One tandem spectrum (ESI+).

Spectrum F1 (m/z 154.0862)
strong (>30%): 58.0651 [C3H8N+ loss of C5H4O2] 59.0729 80.0493 [C5H6N+ loss of C3H6O2] 92.0494 [C6H6N+ loss of C2H6O2] 108.0443 [C6H6NO+ loss of C2H6O] 154.0862 [precursor]
medium (5-30%): 50.9222 53.0386 [C4H5+] 58.0667 59.9005 63.0109 [C4HN+•] 67.0542 [C5H7+ loss of C3H5NO2] 67.0873 68.0494 [C4H6N+ loss of C4H6O2] 70.0651 [C4H8N+ loss of C4H4O2] 84.0445 [C4H6NO+ loss of C4H6O] 84.0807 [C5H10N+ loss of C3H2O2] 93.0526 95.0604 108.0807 [C7H10N+ loss of CH2O2] 109.0760 110.0600 [C6H8NO+ loss of C2H4O] 111.0637 126.0547 [C6H8NO2+ loss of C2H4] 126.1027 127.0583 136.0396 136.0756 [C8H10NO+ loss of H2O]
-> Composition C8H12NO2+; not identified further. Retention time: 0.2 min.

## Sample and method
Acquired on: Orbitrap Fusion Lumos
Sample: run type: blank; method: C18 reverse phase, positive ESI, Orbitrap Fusion Lumos
Title: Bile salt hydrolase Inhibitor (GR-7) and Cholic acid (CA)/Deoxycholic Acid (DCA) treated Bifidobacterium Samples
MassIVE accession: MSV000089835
